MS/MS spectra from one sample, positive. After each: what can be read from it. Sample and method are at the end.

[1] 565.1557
strong (>30%): 283.0603 [C16H11O5+] 313.0710 [C17H13O6+] 337.0712 [C19H13O6+] 397.0923 [C21H17O8+] 415.1028 [C21H19O9+] 433.1132 [C21H21O10+]
medium (5-30%): 314.0744 367.0817 [C20H15O7+] 379.0818 565.1559 [C26H29O14+ precursor]
Interpretation: Likely formula C26H28O14 ([M+H]+, ion C26H29O14+). Eluted at 3.7 min.
Structure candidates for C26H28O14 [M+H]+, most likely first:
O=c1cc(-c2ccc(O)cc2)oc2c(C3OC(CO)C(O)C(O)C3OC3OCC(O)C(O)C3O)c(O)cc(O)c12 0.34
Isovitexin 2''-O-arabinoside, O=c1cc(-c2ccc(O)cc2)oc2cc(O)c(C3OC(CO)C(O)C(O)C3OC3OCC(O)C(O)C3O)c(O)c12 0.13
none of these 0.53

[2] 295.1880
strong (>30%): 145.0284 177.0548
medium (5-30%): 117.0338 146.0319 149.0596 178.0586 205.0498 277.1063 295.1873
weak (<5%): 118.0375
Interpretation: Unassigned. Eluted at 3.9 min.

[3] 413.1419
strong (>30%): 136.0617 [C5H6N5+] 162.0412 [C6H4N5O+] 227.1252 281.0997 [C10H13N6O4+]
medium (5-30%): 137.0637 177.0541 225.1091
weak (<5%): 120.0651 [C4H10NO3+] 163.0416 211.1309
Interpretation: Tentative: N6-Threonylcarbamoyladenosine (C15H20N6O8, [M+H]+), CC(O)C(NC(=O)Nc1ncnc2c1ncn2C1OC(CO)C(O)C1O)C(=O)O, or a close isomer. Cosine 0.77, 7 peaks. Eluted at 2.4 min.

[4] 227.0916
strong (>30%): 167.0703 [C9H11O3+ loss of C2H4O2]
medium (5-30%): 109.0648 [C7H9O+] 137.0596 [C8H9O2+ loss of C3H6O3] 139.0753 [C8H11O2+ loss of C3H4O3] 155.0701 [C8H11O3+ loss of C3H4O2] 168.0738 181.0860 [C10H13O3+ loss of CH2O2]
weak (<5%): 108.0566 135.0435 138.0651
Interpretation: Likely formula C11H14O5 ([M+H]+, ion C11H15O5+). Eluted at 4.2 min.

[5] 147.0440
strong (>30%): 91.0552 [C7H7+ loss of C2O2] 119.0489 [C8H7O+ loss of CO]
medium (5-30%): 65.0394 [C5H5+ loss of C4H2O2] 92.0590 105.0673 118.0421 129.0448 129.0689 147.0442 [C9H7O2+ precursor]
weak (<5%): 119.0863
Interpretation: Ion formula C9H7O2+; adduct and structure open. May be an in-source fragment. Eluted at 4.3 min.

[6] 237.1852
strong (>30%): 93.0702 [C7H9+] 105.0698 [C8H9+] 107.0490 [C7H7O+] 111.0800 [C7H11O+] 119.0853 [C9H11+] 129.0693 [C10H9+] 133.1016 [C10H13+] 177.1286 189.1276 [C13H17O+ loss of C2H8O] 235.1693
Interpretation: Likely formula C15H24O2 ([M+H]+, ion C15H25O2+). Eluted at 3.9 min.
Structure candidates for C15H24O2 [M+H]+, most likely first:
Isoacoron, CC1CCC2(CC1=O)C(C)CC(=O)C2C(C)C 0.06
Carissone, CC1=C2CC(C(C)(C)O)CCC2(C)CCC1=O 0.05
CC1=C(CO)C2(C)CCCC(C)(C)C2C(=O)C1 0.04
none of these 0.85

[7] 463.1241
strong (>30%): 313.0710 [C17H13O6+] 343.0816 [C18H15O7+]
medium (5-30%): 314.0757 344.0849 353.1029 [C20H17O6+] 367.0815 [C20H15O7+ loss of C2H8O4] 409.0919 [C22H17O8+ loss of 3 H2O] 427.1029 [C22H19O9+ loss of 2 H2O] 445.1133 [C22H21O10+ loss of H2O] 463.1239 [C22H23O11+ precursor]
Interpretation: Tentative: Isoscoparin (C22H22O11, [M+H]+), COc1cc(-c2cc(=O)c3c(O)c(C4OC(CO)C(O)C(O)C4O)c(O)cc3o2)ccc1O, or a close isomer. Alternative with the same formula: Swertiajaponin (COc1cc2oc(-c3ccc(O)c(O)c3)cc(=O)c2c(O)c1C1OC(CO)C(O)C(O)C1O). Eluted at 3.9 min.

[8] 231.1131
strong (>30%): 143.0726 [C10H9N+•] 158.0966 [C11H12N+ loss of C2H3NO2] 168.0802 [C12H10N+ loss of CH5NO2]
medium (5-30%): 130.0656 [C9H8N+ indolylmethyl (quinolinium)] 144.0793 146.0602 [C9H8NO+ loss of C4H7NO] 156.0817 [C11H10N+ loss of C2H5NO2] 157.0886 [C11H11N+•] 159.1003 169.0856
Interpretation: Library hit: Tetrahydroharman-3-carboxylic acid; C13H14N2O2; [M+H]+; CC1NC(C(=O)O)Cc2c1[nH]c1ccccc21. Belongs to Alkaloids and derivatives > Harmala alkaloids. Eluted at 2.7 min.

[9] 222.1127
strong (>30%): 117.0337 [C8H5O+] 145.0282 [C9H5O2+ loss of C3H11NO] 149.0607 [C9H9O2+ loss of C3H7NO] 177.0555 [C10H9O3+ loss of C2H7N]
medium (5-30%): 89.0387 [C7H5+] 118.0372 134.0366 [C8H6O2+•] 135.0445 [C8H7O2+ loss of C4H9NO] 146.0315 163.0398 [C9H7O3+ loss of C3H9N]
Interpretation: Ion formula C12H16NO3+; adduct and structure open. Class: Cinnamic acids and derivatives. Eluted at 3.7 min.

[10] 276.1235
strong (>30%): 204.0658 [C11H10NO3+ loss of C4H8O] 258.1126 [C15H16NO3+ loss of H2O]
medium (5-30%): 118.0650 [C8H8N+] 146.0599 [C9H8NO+] 148.0387 [C8H6NO2+] 174.0543 [C10H8NO2+] 205.0687 226.0861 [C14H12NO2+ loss of CH6O2] 228.0657 [C13H10NO3+ loss of C2H8O] 276.1224 [C15H18NO4+ precursor]
Interpretation: Likely formula C15H17NO4 ([M+H]+, ion C15H18NO4+). Class: Quinolines and derivatives. Eluted at 3.8 min.
Structure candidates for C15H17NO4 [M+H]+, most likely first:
COc1c2c(nc3c(O)cccc13)OC(C(C)(C)O)C2 (in silico) 0.07
COc1c2c(nc3ccc(O)cc13)OC(C(C)(C)O)C2 (in silico) 0.04
COc1c2c(nc3ccc(O)cc13)OC(C)(C)C(O)C2 0.03
none of these 0.86

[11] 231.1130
strong (>30%): 143.0730 [C10H9N+•] 158.0965 [C11H12N+ loss of C2H3NO2]
medium (5-30%): 130.0651 [C9H8N+ indolylmethyl (quinolinium)] 144.0798 [C10H10N+ loss of C3H5NO2] 146.0602 [C9H8NO+ loss of C4H7NO] 154.0649 [C11H8N+ loss of C2H7NO2] 156.0813 [C11H10N+ loss of C2H5NO2] 157.0877 [C11H11N+•] 159.0988 168.0809 [C12H10N+ loss of CH5NO2]
Interpretation: Neutral formula C13H14N2O2 ([M+H]+); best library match Tetrahydroharman-3-carboxylic acid, SMILES CC1NC(C(=O)O)Cc2c1[nH]c1ccccc21. (Alkaloids and derivatives / Harmala alkaloids). Eluted at 1.9 min.

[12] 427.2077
strong (>30%): 177.0545 [C10H9O3+]
medium (5-30%): 145.0283 [C9H5O2+] 150.0896 178.0583 227.1256 343.1654 [C19H23N2O4+ loss of CH8O4] 425.1852
weak (<5%): 167.1156 198.1124 248.1290 [C14H18NO3+]
Interpretation: Likely formula C20H30N2O8 ([M+H]+, ion C20H31N2O8+). Class: Cinnamic acids and derivatives. Eluted at 2.2 min.
Structure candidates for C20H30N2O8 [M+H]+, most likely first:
COc1cc(C=CC(=O)NCCCCNCC(=O)C(O)C(O)C(O)CO)ccc1O (in silico) 0.22
none of these 0.78

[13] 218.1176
strong (>30%): 159.0675 [C10H9NO+•] 173.0833 [C11H11NO+•] 174.0911 [C11H12NO+ loss of C2H4O] 218.1175 [C13H16NO2+ precursor]
medium (5-30%): 131.0725 132.0795 146.0967 [C10H12N+ loss of C3H4O2] 175.0945 200.1075
weak (<5%): 158.0603 [C10H8NO+ loss of C3H8O]
Interpretation: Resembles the [M]+ spectrum of Pycnarrhine (COc1cc2c(cc1O)C=[N+](C)CC2, m/z 192.1019); the precursor differs by +C2H2. That gives C13H16NO2+. The link is tentative. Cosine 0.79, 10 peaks. Eluted at 3.0 min.

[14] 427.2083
strong (>30%): 177.0551 [C10H9O3+] 227.1249
medium (5-30%): 145.0279 [C9H5O2+] 178.0574 216.1215 343.1650 [C19H23N2O4+ loss of CH8O4] 344.1685
weak (<5%): 167.1177 [C9H15N2O+] 198.1110 248.1279 [C14H18NO3+]
Interpretation: Likely formula C20H30N2O8 ([M+H]+, ion C20H31N2O8+). Class: Cinnamic acids and derivatives. Eluted at 2.2 min.
Structure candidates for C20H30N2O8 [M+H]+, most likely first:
COc1cc(C=CC(=O)NCCCCNCC(=O)C(O)C(O)C(O)CO)ccc1O (in silico) 0.22
none of these 0.78

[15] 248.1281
strong (>30%): 145.0280 [C9H5O2+] 177.0550 [C10H9O3+ loss of C4H9N]
medium (5-30%): 117.0328 [C8H5O+] 143.0500 [C10H7O+] 146.0325 149.0585 161.0599 [C10H9O2+ loss of C4H9NO] 175.0764 178.0550 248.1294 [C14H18NO3+ precursor]
Interpretation: Ion formula C14H18NO3+; adduct and structure open. Class: Cinnamic acids and derivatives. Eluted at 2.0 min.

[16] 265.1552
strong (>30%): 145.0284 [C9H5O2+] 177.0548 [C10H9O3+ feruloyl acylium]
medium (5-30%): 117.0335 [C8H5O+] 146.0318 149.0598 [C9H9O2+ (piece *C=Cc1ccc(O)c(OC)c1)] 178.0584
weak (<5%): 89.0389 [C7H5+] 118.0371 134.0361 150.0631
Interpretation: C14H20N2O3, seen as [M+H]+. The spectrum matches Feruloylputrescine, COc1cc(C=CC(=O)NCCCCN)ccc1O (MSI level 2). Class: Phenylpropanoids and polyketides / Cinnamic acids and derivatives. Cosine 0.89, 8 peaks. Eluted at 1.9 min.

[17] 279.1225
strong (>30%): 139.0388 [C7H7O3+]
medium (5-30%): 81.0703 [C6H9+] 93.0680 105.0712 107.0851 [C8H11+] 119.0835 131.0486 [C9H7O+] 151.1133 189.0526 207.0648 [C11H11O4+ loss of C4H8O]
Interpretation: Ion formula C15H19O5+; adduct and structure open. Eluted at 4.3 min.

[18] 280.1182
strong (>30%): 145.0286 [C9H5O2+] 177.0546 [C10H9O3+]
medium (5-30%): 86.0963 [C5H12N+] 89.0384 [C7H5+] 117.0339 [C8H5O+] 134.0371 146.0334 147.0439 [C9H7O2+] 149.0595 [C9H9O2+] 178.0582
Interpretation: Ion formula C14H18NO5+; adduct and structure open. Eluted at 3.3 min.

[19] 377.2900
strong (>30%): 95.0861 [C7H11+] 107.0856 [C8H11+] 109.1012 [C8H13+] 119.0856 [C9H11+] 121.1007 [C9H13+] 123.1173 [C9H15+] 133.1003 [C10H13+] 135.1181 145.1013 [C11H13+] 147.1165 [C11H15+]
Interpretation: Best ion formula, uncertain: C20H41O6+. Eluted at 4.2 min.

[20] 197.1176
strong (>30%): 105.0701 [C8H9+ loss of C3H8O3] 107.0861 [C8H11+ loss of C3H6O3] 133.1013 [C10H13+ loss of CH2O2 + H2O]
medium (5-30%): 91.0543 [C7H7+] 118.0765 119.0852 [C9H11+ loss of C2H6O3] 131.0859 [C10H11+ loss of CH6O3] 146.0712 161.0962 [C11H13O+ loss of 2 H2O] 179.1071 [C11H15O2+ loss of H2O]
Interpretation: Neutral formula C11H16O3 ([M+H]+); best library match Loliolide, SMILES CC1(C)CC(O)CC2(C)OC(=O)C=C12. Eluted at 3.3 min.

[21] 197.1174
strong (>30%): 105.0704 [C8H9+ loss of C3H8O3] 107.0863 [C8H11+ loss of C3H6O3] 133.1013 [C10H13+ loss of CH2O2 + H2O] 179.1071 [C11H15O2+ loss of H2O]
medium (5-30%): 91.0544 [C7H7+] 119.0863 [C9H11+ loss of C2H6O3] 135.1163 [C10H15+ loss of CH2O3] 137.0949 151.1107 161.0967 [C11H13O+ loss of 2 H2O]
Interpretation: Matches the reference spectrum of Loliolide. Formula C11H16O3, ion [M+H]+, structure CC1(C)CC(O)CC2(C)OC(=O)C=C12. Eluted at 3.7 min.

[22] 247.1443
strong (>30%): 86.0968 [C5H12N+] 170.0594 [C11H8NO+ loss of C3H11NO] 188.0713 [C11H10NO2+ loss of C3H9N]
medium (5-30%): 115.0546 [C9H7+] 132.1034 142.0646 [C10H8N+] 189.0729
weak (<5%): 87.1002 107.0886 171.0651
Interpretation: Ion formula C14H19N2O2+; adduct and structure open. Eluted at 3.0 min.

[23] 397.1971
strong (>30%): 177.0548 [C10H9O3+]
medium (5-30%): 145.0283 [C9H5O2+] 150.0918 178.0580 186.1130 211.1303 343.1658
weak (<5%): 167.1171 168.1019 248.1285 [C14H18NO3+]
Interpretation: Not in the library, but it fragments like Feruloylputrescine (COc1cc(C=CC(=O)NCCCCN)ccc1O) offset by +132.0423 = +C5H8O4. Formula C19H28N2O7, [M+H]+. The scaffold is a hypothesis. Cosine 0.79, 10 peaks. Eluted at 2.5 min.

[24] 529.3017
strong (>30%): 177.0549 [C10H9O3+] 265.1548 [C14H21N2O3+]
medium (5-30%): 178.0580 248.1291 [C14H18NO3+] 266.1580
weak (<5%): 89.1080 115.0862 145.0289 [C9H5O2+] 249.1308 267.1609
Interpretation: Ion formula C28H41N4O6+; adduct and structure open. Class: Cinnamic acids and derivatives. Eluted at 1.9 min.

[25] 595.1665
strong (>30%): 325.0708 [C18H13O6+] 337.0708 [C19H13O6+] 355.0814 [C19H15O7+] 379.0817 391.0818 409.0920 421.0924 427.1023 [C22H19O9+] 439.1027 457.1126 [C23H21O10+]
Interpretation: [M+H]+ of Vicenin 2 (C27H30O15); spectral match. OC1C(CO)OC(c2c(O)c(C3OC(CO)C(O)C(O)C3O)c(O)c3c(=O)cc(-c4ccc(O)cc4)oc23)C(O)C1O Ambiguous: 5,7-dihydroxy-3-(4-hydroxyphenyl)-6,8-bis[3,4,5-trihydroxy-6-(hydroxymethyl)oxan-2-yl]chromen-4-one (O=c1c(-c2ccc(O)cc2)coc2c(C3OC(CO)C(O)C(O)C3O)c(O)c(C3OC(CO)C(O)C(O)C3O)c(O)c12) fits too. Eluted at 3.3 min.

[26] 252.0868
strong (>30%): 91.0545 [C7H7+ benzyl/tropylium]
medium (5-30%): 74.0234 [C2H4NO2+] 88.0391 [C3H6NO2+] 92.0588 116.0348 [C4H6NO3+] 134.0438 147.0440
weak (<5%): 89.0437 146.0604 [C9H8NO+] 232.0989
Interpretation: Level 2: Phenylacetylaspartic acid | C12H13NO5 | [M+H]+ | O=C(O)CC(NC(=O)Cc1ccccc1)C(=O)O. Class: Organic acids and derivatives / Carboxylic acids and derivatives. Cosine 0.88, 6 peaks. Eluted at 2.4 min.

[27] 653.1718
strong (>30%): 347.0764 [C17H15O8+]
medium (5-30%): 127.0389 [C6H7O3+] 348.0794
weak (<5%): 97.0285 103.0393 109.0287 145.0492 187.0603 332.0522 349.0825
Interpretation: Ion formula C29H33O17+; adduct and structure open. Eluted at 4.2 min.

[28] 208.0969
strong (>30%): 117.0332 [C8H5O+ loss of C3H9NO2] 134.0363 [C8H6O2+•] 145.0281 [C9H5O2+ loss of C2H9NO] 149.0598 [C9H9O2+ loss of C2H5NO] 177.0555 [C10H9O3+ loss of CH5N]
medium (5-30%): 89.0379 [C7H5+] 135.0412 136.0507 150.0643 163.0398 [C9H7O3+ loss of C2H7N]
Interpretation: Ion formula C11H14NO3+; adduct and structure open. Class: Cinnamic acids and derivatives. Eluted at 2.6 min.

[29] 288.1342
strong (>30%): 145.0280 [C9H5O2+] 177.0543 [C10H9O3+]
medium (5-30%): 112.0875 [C5H10N3+] 117.0337 [C8H5O+] 146.0316 149.0602 [C9H9O2+] 172.0750 [C11H10NO+] 178.0581 202.0861 [C12H12NO2+ loss of C3H6N2O] 230.1171 [C14H16NO2+ loss of CH2N2O]
Interpretation: Ion formula C15H18N3O3+; adduct and structure open. Eluted at 2.5 min.

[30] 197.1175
strong (>30%): 105.0695 [C8H9+ loss of C3H8O3] 107.0853 [C8H11+ loss of C3H6O3] 133.1008 [C10H13+ loss of CH2O2 + H2O]
medium (5-30%): 91.0540 [C7H7+] 93.0701 [C7H9+] 105.0459 119.0850 [C9H11+ loss of C2H6O3] 146.0744 161.0969 [C11H13O+ loss of 2 H2O] 179.1075 [C11H15O2+ loss of H2O]
Interpretation: C11H16O3, seen as [M+H]+. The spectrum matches Loliolide, CC1(C)CC(O)CC2(C)OC(=O)C=C12 (MSI level 2). Eluted at 3.5 min.

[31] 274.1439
strong (>30%): 144.0808 [C10H10N+] 172.0759 [C11H10NO+] 202.0863 [C12H12NO2+ loss of C4H8O] 256.1333 [C16H18NO2+ loss of H2O]
medium (5-30%): 173.0791 203.0897 224.1071 [C15H14NO+ loss of CH6O2] 226.0866 [C14H12NO2+ loss of C2H8O] 257.1362 274.1437 [C16H20NO3+ precursor]
Interpretation: Likely formula C16H19NO3 ([M+H]+, ion C16H20NO3+). Class: Quinolines and derivatives. Eluted at 3.3 min.
Structure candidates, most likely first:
COc1c(CC2OC2(C)C)c(=O)n(C)c2ccccc12 as [M+H]+ 0.14
Edulinine, COc1c(CC(O)C(C)(C)O)c(=O)n(C)c2ccccc12 as [M+H-H2O]+ 0.11
Orijanone, COc1c(CC(=O)C(C)C)c(=O)n(C)c2ccccc12 as [M+H]+ 0.11
COc1c2c(nc3c(C)cccc13)OC(C(C)(C)O)C2 as [M+H]+ (in silico) 0.06
none of these 0.58

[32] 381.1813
strong (>30%): 110.0237 [C5H4NO2+] 152.0704 [C8H10NO2+]
medium (5-30%): 111.0268 147.0440 [C9H7O2+] 153.0737 169.0973 [C8H13N2O2+] 381.1807 [C22H25N2O4+ precursor]
weak (<5%): 98.0237 145.0649 170.1003
Interpretation: Likely formula C22H24N2O4 ([M+H]+, ion C22H25N2O4+). Eluted at 3.5 min.

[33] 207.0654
strong (>30%): 134.0369 [C8H6O2+•] 146.0367 [C9H6O2+•] 147.0439 [C9H7O2+ loss of C2H4O2] 151.0753 [C9H11O2+ loss of C2O2] 163.0387 [C9H7O3+ loss of C2H4O] 177.0191 [C9H5O4+ loss of C2H6] 191.0339 [C10H7O4+ loss of CH4] 192.0416 [C10H8O4+•] 207.0650 [C11H11O4+ precursor]
medium (5-30%): 162.0312 [C9H6O3+•]
Interpretation: Level 3: C11H10O4 | [M+H]+ | Scoparone or isomer | COc1cc2ccc(=O)oc2cc1OC. Class: Phenylpropanoids and polyketides > Coumarins and derivatives. Eluted at 4.1 min.

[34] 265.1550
strong (>30%): 177.0547 [C10H9O3+ loss of C4H12N2]
medium (5-30%): 117.0336 [C8H5O+] 120.0810 [C8H10N+] 135.0436 145.0287 [C9H5O2+] 149.0594 [C9H9O2+] 163.0393 178.0583
weak (<5%): 89.0389 134.0358
Interpretation: [M+H]+ of C14H20N2O3. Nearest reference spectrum Feruloylputrescine, c1(OC)cc(C=CC(=O)NCCCCN)ccc1O; the fit is partial, so an isomer is as likely. (Phenylpropanoids and polyketides > Cinnamic acids and derivatives). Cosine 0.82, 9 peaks. Eluted at 2.6 min.

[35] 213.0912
strong (>30%): 91.0551 [C7H7+] 119.0496 [C8H7O+ loss of C6H6O] 120.0565 [C8H8O+•] 152.0616 [C12H8+•] 165.0700 [C13H9+ loss of CH4O2] 167.0847 [C13H11+ loss of CH2O2] 177.0695 [C14H9+ loss of 2 H2O]
medium (5-30%): 166.0762 176.0621 [C14H8+•] 195.0810 [C14H11O+ loss of H2O]
Interpretation: Likely formula C14H12O2 ([M+H]+, ion C14H13O2+). Eluted at 3.4 min.
Structure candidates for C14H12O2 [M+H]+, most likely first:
3-[(E)-2-(4-hydroxyphenyl)ethenyl]phenol, Oc1ccc(C=Cc2cccc(O)c2)cc1 0.08
stilbene-4,4'-diol, Oc1ccc(C=Cc2ccc(O)cc2)cc1 0.07
none of these 0.85

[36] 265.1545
strong (>30%): 177.0546 [C10H9O3+ loss of C4H12N2]
medium (5-30%): 117.0338 [C8H5O+] 120.0811 [C8H10N+] 135.0445 145.0293 [C9H5O2+] 149.0600 [C9H9O2+] 163.0386 178.0584
weak (<5%): 89.0389 134.0365
Interpretation: C14H20N2O3, [M+H]+: Feruloylputrescine or an isomer (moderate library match). COc1cc(C=CC(=O)NCCCCN)ccc1O. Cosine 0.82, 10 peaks. Eluted at 2.6 min.

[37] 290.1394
strong (>30%): 202.0865 [C12H12NO2+ loss of C4H8O2] 230.1174 [C14H16NO2+ loss of C2H4O2]
medium (5-30%): 144.0801 [C10H10N+] 172.0764 [C11H10NO+] 200.0713 [C12H10NO2+ loss of C4H10O2] 203.0896 216.1030 231.1186 272.1282 [C16H18NO3+ loss of H2O] 290.1386 [C16H20NO4+ precursor]
Interpretation: Likely formula C16H19NO4 ([M+H]+, ion C16H20NO4+). Class: Quinolines and derivatives. Eluted at 2.1 min.

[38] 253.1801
strong (>30%): 107.0494 [C7H7O+] 111.0808 [C7H11O+] 165.0915 [C10H13O2+ loss of C5H12O] 177.1275 [C12H17O+ loss of C3H8O2] 189.1279 235.1693 [C15H23O2+ loss of H2O]
medium (5-30%): 119.0856 [C9H11+] 133.1015 [C10H13+] 135.0806 [C9H11O+] 147.0801
Interpretation: Level 3: related to the [M+H]+ ion of 11-Hydroxydrim-7-en-6-one, CC1=CC(=O)C2C(C)(C)CCCC2(C)C1CO, with +O (+15.9949 Da). Likely C15H24O3, observed as [M+H]+. Treat the relationship as a lead only. Eluted at 3.9 min.

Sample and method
Source given for the study: food metagenome
Instrument: maXis
Run details: extract: ethanol; method: dilution 1x
Dataset: GFOP - Food - Plate16 fruit/veg
Repository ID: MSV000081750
